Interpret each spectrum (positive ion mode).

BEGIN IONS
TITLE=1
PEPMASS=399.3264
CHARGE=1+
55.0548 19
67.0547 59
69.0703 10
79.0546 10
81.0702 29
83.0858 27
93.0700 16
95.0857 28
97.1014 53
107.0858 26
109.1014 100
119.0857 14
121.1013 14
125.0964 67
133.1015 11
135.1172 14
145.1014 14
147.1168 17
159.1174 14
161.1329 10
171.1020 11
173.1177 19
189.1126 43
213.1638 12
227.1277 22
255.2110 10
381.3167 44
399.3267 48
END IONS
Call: The ion is C27H43O2+. (p = 1.00). RT 5.0 min.
Peaks:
- 55.0548: C4H7+
- 67.0547: C5H7+
- 69.0703: C5H9+
- 79.0546: C6H7+
- 81.0702: C6H9+
- 83.0858: C6H11+
- 93.0700: C7H9+
- 95.0857: C7H11+
- 97.1014: C7H13+
- 107.0858: C8H11+
- 109.1014: C8H13+
- 119.0857: C9H11+
- 121.1013: C9H13+
- 125.0964: C8H13O+
- 133.1015: C10H13+
- 135.1172: C10H15+
- 145.1014: C11H13+
- 147.1168: C11H15+
- 159.1174: C12H15+
- 161.1329: C12H17+
- 213.1638: C16H21+ loss of C11H22O2
- 255.2110: C19H27+ loss of C8H16O2
- 381.3167: C27H41O+ loss of H2O
- 399.3267: C27H43O2+ precursor

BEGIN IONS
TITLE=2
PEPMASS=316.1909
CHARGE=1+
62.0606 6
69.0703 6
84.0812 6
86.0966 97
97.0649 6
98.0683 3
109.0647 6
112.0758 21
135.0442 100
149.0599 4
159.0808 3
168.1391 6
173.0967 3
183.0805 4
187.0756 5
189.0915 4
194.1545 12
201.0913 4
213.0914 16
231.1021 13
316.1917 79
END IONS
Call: Formula C19H25NO3, ion [M+H]+. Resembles piperettine (O=C(CCCCC=Cc1ccc2c(c1)OCO2)N1CCCCC1) but not peak for peak; possibly an isomer. RT 5.0 min.
Peaks:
- 84.0812: C5H10N+
- 86.0966: C5H12N+
- 112.0758: C6H10NO+
- 135.0442: C8H7O2+ loss of C11H19NO
- 173.0967: C12H13O+ loss of C7H13NO2
- 187.0756: C12H11O2+ loss of C7H15NO
- 189.0915: C12H13O2+ loss of C7H13NO
- 194.1545: C12H20NO+ loss of C7H6O2
- 213.0914: C14H13O2+ loss of C5H13NO
- 231.1021: C14H15O3+ loss of C5H11N
- 316.1917: C19H26NO3+ precursor

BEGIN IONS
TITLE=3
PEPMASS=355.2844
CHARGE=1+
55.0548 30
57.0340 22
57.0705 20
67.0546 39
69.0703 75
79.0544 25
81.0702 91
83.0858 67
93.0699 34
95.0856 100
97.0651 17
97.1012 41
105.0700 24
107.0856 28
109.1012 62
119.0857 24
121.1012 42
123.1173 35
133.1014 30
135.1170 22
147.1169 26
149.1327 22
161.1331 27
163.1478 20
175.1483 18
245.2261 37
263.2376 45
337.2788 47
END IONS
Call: C21H39O4+; most likely C21H38O4 as [M+H]+. No structure assigned. (p = 0.95). RT 5.1 min.
Peaks:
- 55.0548: C4H7+
- 57.0340: C3H5O+
- 57.0705: C4H9+
- 67.0546: C5H7+
- 69.0703: C5H9+
- 79.0544: C6H7+
- 81.0702: C6H9+
- 83.0858: C6H11+
- 93.0699: C7H9+
- 95.0856: C7H11+
- 97.0651: C6H9O+
- 97.1012: C7H13+
- 105.0700: C8H9+
- 107.0856: C8H11+
- 109.1012: C8H13+
- 119.0857: C9H11+
- 121.1012: C9H13+
- 123.1173: C9H15+
- 133.1014: C10H13+
- 135.1170: C10H15+
- 147.1169: C11H15+
- 149.1327: C11H17+
- 161.1331: C12H17+ loss of C9H22O4
- 163.1478: C12H19+ loss of C9H20O4
- 175.1483: C13H19+ loss of C8H20O4
- 245.2261: C18H29+ loss of C3H10O4
- 263.2376: C18H31O+ loss of C3H8O3

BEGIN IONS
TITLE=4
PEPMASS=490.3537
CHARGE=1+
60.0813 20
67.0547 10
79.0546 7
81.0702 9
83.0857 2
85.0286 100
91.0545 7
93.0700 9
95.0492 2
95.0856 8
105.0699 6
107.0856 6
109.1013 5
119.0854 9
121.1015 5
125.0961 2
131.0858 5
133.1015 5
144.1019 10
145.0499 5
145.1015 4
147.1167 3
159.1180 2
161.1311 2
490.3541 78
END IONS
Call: The ion is C29H48NO5+. (p = 1.00). RT 5.1 min.
Peaks:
- 60.0813: C3H10N+
- 67.0547: C5H7+
- 79.0546: C6H7+
- 81.0702: C6H9+
- 85.0286: C4H5O2+
- 91.0545: C7H7+
- 93.0700: C7H9+
- 95.0856: C7H11+
- 105.0699: C8H9+
- 107.0856: C8H11+
- 109.1013: C8H13+
- 119.0854: C9H11+
- 121.1015: C9H13+
- 131.0858: C10H11+
- 133.1015: C10H13+
- 144.1019: C7H14NO2+
- 145.0499: C6H9O4+
- 145.1015: C11H13+
- 490.3541: C29H48NO5+ precursor

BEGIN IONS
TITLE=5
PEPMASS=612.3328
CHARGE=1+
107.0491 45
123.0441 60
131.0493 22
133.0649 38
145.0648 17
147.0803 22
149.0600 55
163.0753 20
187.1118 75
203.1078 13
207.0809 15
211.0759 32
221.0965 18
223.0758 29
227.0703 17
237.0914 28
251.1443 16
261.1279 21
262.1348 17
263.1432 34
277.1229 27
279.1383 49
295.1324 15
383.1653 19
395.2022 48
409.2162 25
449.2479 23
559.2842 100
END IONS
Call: C38H46NO6+; most likely C38H42O6 as [M+NH4]+. No structure assigned. (p = 0.96). RT 5.1 min.
Peaks:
- 107.0491: C7H7O+
- 123.0441: C7H7O2+
- 131.0493: C9H7O+
- 133.0649: C9H9O+
- 145.0648: C10H9O+
- 147.0803: C10H11O+
- 149.0600: C9H9O2+
- 163.0753: C10H11O2+
- 187.1118: C13H15O+
- 203.1078: C13H15O2+
- 207.0809: C15H11O+
- 211.0759: C14H11O2+
- 221.0965: C16H13O+
- 223.0758: C15H11O2+
- 227.0703: C14H11O3+
- 237.0914: C16H13O2+
- 251.1443: C18H19O+
- 261.1279: C19H17O+
- 262.1348: C19H18O+•
- 263.1432: C19H19O+
- 277.1229: C19H17O2+
- 279.1383: C19H19O2+
- 295.1324: C19H19O3+
- 383.1653: C26H23O3+
- 395.2022: C28H27O2+
- 409.2162: C29H29O2+
- 449.2479: C32H33O2+ loss of C6H13NO4
- 559.2842: C38H39O4+ loss of 2 H2O + NH3

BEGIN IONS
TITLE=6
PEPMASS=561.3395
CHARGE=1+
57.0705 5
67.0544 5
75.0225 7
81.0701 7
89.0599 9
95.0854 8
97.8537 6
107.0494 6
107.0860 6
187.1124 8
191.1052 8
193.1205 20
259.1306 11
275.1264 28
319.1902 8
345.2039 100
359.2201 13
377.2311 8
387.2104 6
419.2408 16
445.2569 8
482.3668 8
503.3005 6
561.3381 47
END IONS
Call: C30H50NaO8+; most likely C30H50O8 as [M+Na]+. No structure assigned. (p = 0.91). RT 5.3 min.
Peaks:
- 57.0705: C4H9+
- 67.0544: C5H7+
- 81.0701: C6H9+
- 95.0854: C7H11+
- 107.0494: C7H7O+
- 107.0860: C8H11+
- 187.1124: C13H15O+
- 191.1052: C10H16NaO2+
- 193.1205: C10H18NaO2+
- 259.1306: C14H20NaO3+
- 275.1264: C14H20NaO4+
- 319.1902: C19H27O4+
- 345.2039: C19H30NaO4+
- 359.2201: C20H32NaO4+
- 377.2311: C20H34NaO5+ loss of C10H16O3
- 419.2408: C22H36NaO6+ loss of C8H14O2
- 445.2569: C24H38NaO6+ loss of C6H12O2
- 561.3381: C30H50NaO8+ precursor

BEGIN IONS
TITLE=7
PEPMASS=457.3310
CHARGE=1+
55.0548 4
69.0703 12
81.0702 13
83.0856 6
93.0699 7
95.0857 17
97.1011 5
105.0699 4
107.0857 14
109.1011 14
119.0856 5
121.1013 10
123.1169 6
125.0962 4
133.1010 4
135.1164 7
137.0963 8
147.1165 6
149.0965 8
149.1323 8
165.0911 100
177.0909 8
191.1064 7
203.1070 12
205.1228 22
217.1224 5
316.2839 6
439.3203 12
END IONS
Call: The ion is C29H45O4+. (p = 1.00). RT 5.3 min.
Peaks:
- 55.0548: C4H7+
- 69.0703: C5H9+
- 81.0702: C6H9+
- 83.0856: C6H11+
- 93.0699: C7H9+
- 95.0857: C7H11+
- 97.1011: C7H13+
- 105.0699: C8H9+
- 107.0857: C8H11+
- 109.1011: C8H13+
- 119.0856: C9H11+
- 121.1013: C9H13+
- 123.1169: C9H15+
- 125.0962: C8H13O+
- 133.1010: C10H13+
- 135.1164: C10H15+
- 137.0963: C9H13O+
- 147.1165: C11H15+
- 149.0965: C10H13O+
- 149.1323: C11H17+
- 165.0911: C10H13O2+
- 177.0909: C11H13O2+
- 191.1064: C12H15O2+
- 203.1070: C13H15O2+
- 205.1228: C13H17O2+
- 217.1224: C14H17O2+
- 439.3203: C29H43O3+ loss of H2O

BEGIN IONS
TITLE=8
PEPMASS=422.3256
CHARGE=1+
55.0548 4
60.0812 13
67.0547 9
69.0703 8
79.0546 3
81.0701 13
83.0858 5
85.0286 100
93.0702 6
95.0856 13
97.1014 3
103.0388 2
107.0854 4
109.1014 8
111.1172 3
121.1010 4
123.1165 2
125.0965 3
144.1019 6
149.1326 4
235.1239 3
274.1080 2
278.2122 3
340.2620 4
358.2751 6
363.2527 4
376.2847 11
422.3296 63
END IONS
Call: acylcarnitine; CAR 18:3; C25H43NO4; [M+H]+. RT 5.3 min.
Peaks:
- 60.0812: C3H10N+
- 67.0547: C5H7+
- 69.0703: C5H9+
- 81.0701: C6H9+
- 83.0858: C6H11+
- 85.0286: C4H5O2+
- 93.0702: C7H9+
- 95.0856: C7H11+
- 107.0854: C8H11+
- 109.1014: C8H13+
- 144.1019: C7H14NO2+
- 149.1326: C11H17+
- 358.2751: C23H36NO2+ loss of C2H8O2
- 376.2847: C23H38NO3+ loss of C2H6O
- 422.3296: C25H44NO4+ precursor

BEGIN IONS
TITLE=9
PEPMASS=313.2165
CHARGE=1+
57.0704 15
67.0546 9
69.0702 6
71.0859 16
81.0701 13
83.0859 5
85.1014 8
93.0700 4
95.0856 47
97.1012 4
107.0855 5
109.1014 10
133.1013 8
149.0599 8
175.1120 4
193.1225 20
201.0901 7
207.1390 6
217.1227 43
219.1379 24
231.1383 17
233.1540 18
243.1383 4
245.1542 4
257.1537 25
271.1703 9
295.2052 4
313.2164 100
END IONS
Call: The ion is C21H29O2+. (p = 1.00). RT 5.3 min.
Peaks:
- 57.0704: C4H9+
- 67.0546: C5H7+
- 69.0702: C5H9+
- 71.0859: C5H11+
- 81.0701: C6H9+
- 83.0859: C6H11+
- 85.1014: C6H13+
- 93.0700: C7H9+
- 95.0856: C7H11+
- 97.1012: C7H13+
- 107.0855: C8H11+
- 109.1014: C8H13+
- 133.1013: C10H13+ loss of C11H16O2
- 149.0599: C9H9O2+ loss of C12H20
- 175.1120: C12H15O+ loss of C9H14O
- 193.1225: C12H17O2+ loss of C9H12
- 207.1390: C13H19O2+ loss of C8H10
- 217.1227: C14H17O2+ loss of C7H12
- 219.1379: C14H19O2+ loss of C7H10
- 231.1383: C15H19O2+ loss of C6H10
- 233.1540: C15H21O2+ loss of C6H8
- 243.1383: C16H19O2+ loss of C5H10
- 245.1542: C16H21O2+ loss of C5H8
- 257.1537: C17H21O2+ loss of C4H8
- 271.1703: C18H23O2+ loss of C3H6
- 295.2052: C21H27O+ loss of H2O
- 313.2164: C21H29O2+ precursor

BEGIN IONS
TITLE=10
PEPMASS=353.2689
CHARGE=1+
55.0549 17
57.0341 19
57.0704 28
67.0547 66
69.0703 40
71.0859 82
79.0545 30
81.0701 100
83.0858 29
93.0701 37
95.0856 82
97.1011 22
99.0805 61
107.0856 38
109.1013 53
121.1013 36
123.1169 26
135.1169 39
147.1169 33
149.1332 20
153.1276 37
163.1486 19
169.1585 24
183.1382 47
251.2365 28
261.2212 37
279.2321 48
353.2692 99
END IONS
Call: The ion is C21H37O4+. (p = 1.00). RT 5.3 min.
Peaks:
- 55.0549: C4H7+
- 57.0341: C3H5O+
- 57.0704: C4H9+
- 67.0547: C5H7+
- 69.0703: C5H9+
- 71.0859: C5H11+
- 79.0545: C6H7+
- 81.0701: C6H9+
- 83.0858: C6H11+
- 93.0701: C7H9+
- 95.0856: C7H11+
- 97.1011: C7H13+
- 99.0805: C6H11O+
- 107.0856: C8H11+
- 109.1013: C8H13+
- 121.1013: C9H13+
- 123.1169: C9H15+
- 135.1169: C10H15+
- 147.1169: C11H15+
- 149.1332: C11H17+
- 153.1276: C10H17O+
- 163.1486: C12H19+ loss of C9H18O4
- 169.1585: C11H21O+ loss of C10H16O3
- 183.1382: C11H19O2+ loss of C10H18O2
- 251.2365: C17H31O+ loss of C4H6O3
- 261.2212: C18H29O+ loss of C3H8O3
- 279.2321: C18H31O2+ loss of C3H6O2
- 353.2692: C21H37O4+ precursor

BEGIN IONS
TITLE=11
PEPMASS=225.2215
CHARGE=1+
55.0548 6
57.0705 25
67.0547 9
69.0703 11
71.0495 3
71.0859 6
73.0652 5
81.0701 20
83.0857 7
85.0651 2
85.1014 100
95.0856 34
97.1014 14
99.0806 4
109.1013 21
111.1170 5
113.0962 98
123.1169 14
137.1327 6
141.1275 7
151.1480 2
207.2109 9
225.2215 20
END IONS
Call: The ion is C15H29O+. (p = 0.99). RT 5.4 min.
Peaks:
- 55.0548: C4H7+ loss of C11H22O
- 57.0705: C4H9+ loss of C11H20O
- 67.0547: C5H7+ loss of C10H22O
- 69.0703: C5H9+ loss of C10H20O
- 71.0859: C5H11+ loss of C10H18O
- 73.0652: C4H9O+ loss of C11H20
- 81.0701: C6H9+ loss of C9H20O
- 83.0857: C6H11+ loss of C9H18O
- 85.1014: C6H13+ loss of C9H16O
- 95.0856: C7H11+ loss of C8H18O
- 97.1014: C7H13+ loss of C8H16O
- 99.0806: C6H11O+ loss of C9H18
- 109.1013: C8H13+ loss of C7H16O
- 111.1170: C8H15+ loss of C7H14O
- 113.0962: C7H13O+ loss of C8H16
- 123.1169: C9H15+ loss of C6H14O
- 137.1327: C10H17+ loss of C5H12O
- 141.1275: C9H17O+ loss of C6H12
- 207.2109: C15H27+ loss of H2O
- 225.2215: C15H29O+ precursor

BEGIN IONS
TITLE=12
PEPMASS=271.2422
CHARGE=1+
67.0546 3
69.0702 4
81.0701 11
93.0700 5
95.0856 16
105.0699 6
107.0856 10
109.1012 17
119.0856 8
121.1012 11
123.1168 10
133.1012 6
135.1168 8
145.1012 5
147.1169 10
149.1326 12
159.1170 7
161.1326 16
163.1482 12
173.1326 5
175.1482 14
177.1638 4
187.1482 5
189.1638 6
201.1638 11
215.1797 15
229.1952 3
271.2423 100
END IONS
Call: The ion is C20H31+. (p = 1.00). RT 5.4 min.
Peaks:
- 67.0546: C5H7+
- 69.0702: C5H9+
- 81.0701: C6H9+ loss of C14H22
- 93.0700: C7H9+ loss of C13H22
- 95.0856: C7H11+ loss of C13H20
- 105.0699: C8H9+ loss of C12H22
- 107.0856: C8H11+ loss of C12H20
- 109.1012: C8H13+ loss of C12H18
- 119.0856: C9H11+ loss of C11H20
- 121.1012: C9H13+ loss of C11H18
- 123.1168: C9H15+ loss of C11H16
- 133.1012: C10H13+ loss of C10H18
- 135.1168: C10H15+ loss of C10H16
- 145.1012: C11H13+ loss of C9H18
- 147.1169: C11H15+ loss of C9H16
- 149.1326: C11H17+ loss of C9H14
- 159.1170: C12H15+ loss of C8H16
- 161.1326: C12H17+ loss of C8H14
- 163.1482: C12H19+ loss of C8H12
- 173.1326: C13H17+ loss of C7H14
- 175.1482: C13H19+ loss of C7H12
- 177.1638: C13H21+ loss of C7H10
- 187.1482: C14H19+ loss of C6H12
- 189.1638: C14H21+ loss of C6H10
- 201.1638: C15H21+ loss of C5H10
- 215.1797: C16H23+ loss of C4H8
- 229.1952: C17H25+ loss of C3H6
- 271.2423: C20H31+ precursor

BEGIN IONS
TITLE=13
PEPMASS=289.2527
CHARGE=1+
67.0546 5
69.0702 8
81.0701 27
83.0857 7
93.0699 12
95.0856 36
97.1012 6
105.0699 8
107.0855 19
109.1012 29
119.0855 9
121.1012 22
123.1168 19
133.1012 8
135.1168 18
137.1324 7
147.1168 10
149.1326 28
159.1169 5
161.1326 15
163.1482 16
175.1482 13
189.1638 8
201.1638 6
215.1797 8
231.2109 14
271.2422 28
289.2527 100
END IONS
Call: The ion is C20H33O+. (p = 1.00). RT 5.4 min.
Peaks:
- 67.0546: C5H7+
- 69.0702: C5H9+
- 81.0701: C6H9+
- 83.0857: C6H11+
- 93.0699: C7H9+ loss of C13H24O
- 95.0856: C7H11+ loss of C13H22O
- 97.1012: C7H13+ loss of C13H20O
- 105.0699: C8H9+ loss of C12H24O
- 107.0855: C8H11+ loss of C12H22O
- 109.1012: C8H13+ loss of C12H20O
- 119.0855: C9H11+ loss of C11H22O
- 121.1012: C9H13+ loss of C11H20O
- 123.1168: C9H15+ loss of C11H18O
- 133.1012: C10H13+ loss of C10H20O
- 135.1168: C10H15+ loss of C10H18O
- 137.1324: C10H17+ loss of C10H16O
- 147.1168: C11H15+ loss of C9H18O
- 149.1326: C11H17+ loss of C9H16O
- 159.1169: C12H15+ loss of C8H18O
- 161.1326: C12H17+ loss of C8H16O
- 163.1482: C12H19+ loss of C8H14O
- 175.1482: C13H19+ loss of C7H14O
- 189.1638: C14H21+ loss of C6H12O
- 201.1638: C15H21+ loss of C5H12O
- 215.1797: C16H23+ loss of C4H10O
- 231.2109: C17H27+ loss of C3H6O
- 271.2422: C20H31+ loss of H2O
- 289.2527: C20H33O+ precursor

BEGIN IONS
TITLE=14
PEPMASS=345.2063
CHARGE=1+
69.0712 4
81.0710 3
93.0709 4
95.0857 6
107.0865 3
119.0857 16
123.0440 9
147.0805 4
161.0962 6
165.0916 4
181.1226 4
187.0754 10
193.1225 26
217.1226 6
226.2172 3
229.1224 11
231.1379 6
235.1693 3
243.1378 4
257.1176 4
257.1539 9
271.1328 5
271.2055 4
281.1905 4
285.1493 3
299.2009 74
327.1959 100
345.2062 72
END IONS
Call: Tentative: 11-Nor-9-carboxy-.DELTA.9-THC (C21H28O4, [M+H]+), CCCCCc1cc(O)c2c(c1)OC(C)(C)C1CCC(C(=O)O)=CC21, or a close isomer. RT 5.4 min.
Peaks:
- 95.0857: C7H11+
- 119.0857: C9H11+
- 123.0440: C7H7O2+
- 147.0805: C10H11O+ loss of C11H18O3
- 161.0962: C11H13O+ loss of C10H16O3
- 165.0916: C10H13O2+ loss of C11H16O2
- 187.0754: C12H11O2+ loss of C9H18O2
- 193.1225: C12H17O2+ loss of C9H12O2
- 217.1226: C14H17O2+ loss of C7H12O2
- 229.1224: C15H17O2+ loss of C6H12O2
- 231.1379: C15H19O2+ loss of C6H10O2
- 257.1176: C16H17O3+ loss of C5H12O
- 257.1539: C17H21O2+ loss of C4H8O2
- 299.2009: C20H27O2+ loss of CH2O2
- 327.1959: C21H27O3+ loss of H2O
- 345.2062: C21H29O4+ precursor

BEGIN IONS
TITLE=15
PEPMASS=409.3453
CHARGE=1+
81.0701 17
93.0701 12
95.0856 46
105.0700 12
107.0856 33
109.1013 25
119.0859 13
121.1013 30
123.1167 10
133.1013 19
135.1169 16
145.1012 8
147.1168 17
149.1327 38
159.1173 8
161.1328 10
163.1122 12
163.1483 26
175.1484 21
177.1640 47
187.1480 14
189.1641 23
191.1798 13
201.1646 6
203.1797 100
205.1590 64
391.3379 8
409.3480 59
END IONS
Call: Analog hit: Katonic acid | CC1(C(=O)O)CCC2(C)CCC3(C)C(=CCC4C5(C)CCC(O)C(C)(C)C5CCC43C)C2C1 | [M+H-H2O]+ | delta -30.0106 | -CH2O. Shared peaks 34, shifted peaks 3. Ion formula C29H45O+. The formula is firmer than the structure. RT 5.4 min.
Peaks:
- 81.0701: C6H9+
- 93.0701: C7H9+
- 95.0856: C7H11+
- 105.0700: C8H9+
- 107.0856: C8H11+
- 109.1013: C8H13+
- 119.0859: C9H11+
- 121.1013: C9H13+
- 123.1167: C9H15+
- 133.1013: C10H13+
- 135.1169: C10H15+
- 145.1012: C11H13+
- 147.1168: C11H15+
- 149.1327: C11H17+
- 159.1173: C12H15+
- 161.1328: C12H17+
- 163.1483: C12H19+
- 175.1484: C13H19+
- 177.1640: C13H21+
- 187.1480: C14H19+
- 189.1641: C14H21+
- 191.1798: C14H23+
- 201.1646: C15H21+
- 203.1797: C15H23+
- 205.1590: C14H21O+
- 409.3480: C29H45O+ precursor

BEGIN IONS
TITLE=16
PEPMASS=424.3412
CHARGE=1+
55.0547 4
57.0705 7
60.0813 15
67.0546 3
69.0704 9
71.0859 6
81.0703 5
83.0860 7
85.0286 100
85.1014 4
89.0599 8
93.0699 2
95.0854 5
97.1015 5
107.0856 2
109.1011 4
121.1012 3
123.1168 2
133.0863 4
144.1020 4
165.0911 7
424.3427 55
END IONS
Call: The ion is C25H46NO4+. (p = 1.00). RT 5.5 min.
Peaks:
- 57.0705: C4H9+
- 60.0813: C3H10N+
- 69.0704: C5H9+
- 71.0859: C5H11+
- 81.0703: C6H9+
- 83.0860: C6H11+
- 85.0286: C4H5O2+
- 85.1014: C6H13+
- 95.0854: C7H11+
- 97.1015: C7H13+
- 109.1011: C8H13+
- 144.1020: C7H14NO2+
- 165.0911: C10H13O2+
- 424.3427: C25H46NO4+ precursor

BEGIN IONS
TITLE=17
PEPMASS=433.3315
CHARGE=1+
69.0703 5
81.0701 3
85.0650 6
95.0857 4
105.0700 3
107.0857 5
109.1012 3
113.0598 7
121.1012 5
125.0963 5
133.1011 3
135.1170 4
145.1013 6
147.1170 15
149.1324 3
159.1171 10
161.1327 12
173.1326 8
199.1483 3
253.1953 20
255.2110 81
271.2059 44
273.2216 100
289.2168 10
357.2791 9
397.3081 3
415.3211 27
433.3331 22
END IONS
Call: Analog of Tigogenin (CC1CCC2(OC1)OC1CC3C4CCC5CC(O)CCC5(C)C4CCC3(C)C1C2C); mass difference +15.9949, +O. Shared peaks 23, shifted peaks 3. So [M+H]+ of C27H44O4. The scaffold is a hypothesis. RT 5.7 min.
Peaks:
- 69.0703: C5H9+
- 81.0701: C6H9+
- 85.0650: C5H9O+
- 95.0857: C7H11+
- 105.0700: C8H9+
- 107.0857: C8H11+
- 109.1012: C8H13+
- 121.1012: C9H13+
- 125.0963: C8H13O+
- 133.1011: C10H13+
- 135.1170: C10H15+
- 145.1013: C11H13+
- 147.1170: C11H15+
- 149.1324: C11H17+
- 159.1171: C12H15+
- 161.1327: C12H17+
- 173.1326: C13H17+
- 199.1483: C15H19+
- 255.2110: C19H27+ loss of C8H18O4
- 271.2059: C19H27O+ loss of C8H18O3
- 273.2216: C19H29O+ loss of C8H16O3
- 289.2168: C19H29O2+ loss of C8H16O2
- 433.3331: C27H45O4+ precursor

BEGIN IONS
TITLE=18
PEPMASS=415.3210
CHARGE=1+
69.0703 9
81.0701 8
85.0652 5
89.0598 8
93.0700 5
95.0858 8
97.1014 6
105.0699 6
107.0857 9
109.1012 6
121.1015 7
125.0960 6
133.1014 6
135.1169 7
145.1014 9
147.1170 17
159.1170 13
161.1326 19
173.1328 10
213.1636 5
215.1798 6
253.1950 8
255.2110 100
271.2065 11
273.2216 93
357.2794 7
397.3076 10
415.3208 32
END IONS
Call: The ion is C27H43O3+. (p = 1.00) Possibly an in-source product of scan 17. RT 5.7 min.
Peaks:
- 69.0703: C5H9+
- 81.0701: C6H9+
- 85.0652: C5H9O+
- 93.0700: C7H9+
- 95.0858: C7H11+
- 97.1014: C7H13+
- 105.0699: C8H9+
- 107.0857: C8H11+
- 109.1012: C8H13+
- 121.1015: C9H13+
- 125.0960: C8H13O+
- 133.1014: C10H13+
- 135.1169: C10H15+
- 145.1014: C11H13+
- 147.1170: C11H15+
- 159.1170: C12H15+
- 161.1326: C12H17+
- 173.1328: C13H17+
- 213.1636: C16H21+
- 215.1798: C16H23+
- 253.1950: C19H25+ loss of C8H18O3
- 255.2110: C19H27+ loss of C8H16O3
- 271.2065: C19H27O+ loss of C8H16O2
- 273.2216: C19H29O+ loss of C8H14O2
- 357.2794: C24H37O2+ loss of C3H6O
- 415.3208: C27H43O3+ precursor

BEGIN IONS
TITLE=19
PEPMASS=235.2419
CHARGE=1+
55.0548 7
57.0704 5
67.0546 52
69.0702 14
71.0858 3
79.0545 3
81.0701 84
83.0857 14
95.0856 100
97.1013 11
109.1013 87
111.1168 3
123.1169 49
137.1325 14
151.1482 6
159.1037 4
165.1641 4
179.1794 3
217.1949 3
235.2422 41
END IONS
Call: The ion is C17H31+. (p = 1.00). RT 5.9 min.
Peaks:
- 55.0548: C4H7+ loss of C13H24
- 57.0704: C4H9+ loss of C13H22
- 67.0546: C5H7+ loss of C12H24
- 69.0702: C5H9+ loss of C12H22
- 81.0701: C6H9+ loss of C11H22
- 83.0857: C6H11+ loss of C11H20
- 95.0856: C7H11+ loss of C10H20
- 97.1013: C7H13+ loss of C10H18
- 109.1013: C8H13+ loss of C9H18
- 123.1169: C9H15+ loss of C8H16
- 137.1325: C10H17+ loss of C7H14
- 151.1482: C11H19+ loss of C6H12
- 235.2422: C17H31+ precursor
Candidates, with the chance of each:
- 14% heptadeca-8,10-dien-7-ol, CCCCCCC=CC=CC(O)CCCCCC as [M+H-H2O]+
- 14% heptadeca-9,11-dien-8-ol, CCCCCC=CC=CC(O)CCCCCCC as [M+H-H2O]+
- 13% heptadeca-7,9-dien-6-ol, CCCCCCCC=CC=CC(O)CCCCC as [M+H-H2O]+
- 8% 3Z,6Z,9Z-Heptadecatriene, CCC=CCC=CCC=CCCCCCCC as [M+H]+
- 51% none of these

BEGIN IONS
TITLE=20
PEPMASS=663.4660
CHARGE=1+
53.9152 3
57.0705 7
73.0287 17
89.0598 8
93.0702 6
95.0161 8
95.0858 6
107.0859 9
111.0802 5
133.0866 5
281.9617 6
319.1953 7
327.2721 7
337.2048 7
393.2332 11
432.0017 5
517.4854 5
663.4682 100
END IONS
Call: C33H68NaO11+; most likely C33H68O11 as [M+Na]+. No structure assigned. This ion alone may not settle the call. (p = 0.92). RT 6.0 min.
Peaks:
- 57.0705: C4H9+
- 73.0287: C3H5O2+
- 89.0598: C4H9O2+
- 93.0702: C7H9+
- 95.0858: C7H11+
- 107.0859: C8H11+
- 111.0802: C7H11O+
- 133.0866: C6H13O3+
- 663.4682: C33H68NaO11+ precursor

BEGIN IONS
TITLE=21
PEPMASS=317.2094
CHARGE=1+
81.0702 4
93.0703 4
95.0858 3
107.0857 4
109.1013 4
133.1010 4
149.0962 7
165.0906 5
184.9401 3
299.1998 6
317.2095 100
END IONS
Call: The ion is C18H30NaO3+. This ion alone may not settle the call. (p = 0.91). RT 6.2 min.
Peaks:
- 81.0702: C6H9+
- 93.0703: C7H9+
- 95.0858: C7H11+
- 107.0857: C8H11+
- 109.1013: C8H13+
- 133.1010: C10H13+ loss of C8H17NaO3
- 149.0962: C10H13O+ loss of C8H17NaO2
- 165.0906: C10H13O2+ loss of C8H17NaO
- 317.2095: C18H30NaO3+ precursor

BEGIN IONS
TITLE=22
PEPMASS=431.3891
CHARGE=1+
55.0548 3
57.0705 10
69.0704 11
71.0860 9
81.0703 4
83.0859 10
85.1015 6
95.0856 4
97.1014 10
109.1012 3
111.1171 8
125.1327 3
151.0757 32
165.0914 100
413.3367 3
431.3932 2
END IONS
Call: Tentative: alpha-Tocopherol (C29H50O2, [M+H]+), Cc1c(C)c2c(c(C)c1O)CCC(C)(CCCC(C)CCCC(C)CCCC(C)C)O2, or a close isomer. The spectrum does not place double bonds or branches. RT 6.2 min.
Peaks:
- 57.0705: C4H9+
- 71.0860: C5H11+
- 83.0859: C6H11+
- 97.1014: C7H13+
- 111.1171: C8H15+
- 125.1327: C9H17+
- 165.0914: C10H13O2+
- 431.3932: C29H51O2+ precursor

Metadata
Sample origin: Homo sapiens
Acquired on: Q Exactive
Run details: time: day 33; clinical group: Staphylococcus aureus device infection; treatment: bacteriophage therapy with antibiotics; extract: ethanol-water (9:1); method: C18 reverse phase, positive ESI, Q Exactive; material: feces swab
Dataset: Bacteriophage
Keywords: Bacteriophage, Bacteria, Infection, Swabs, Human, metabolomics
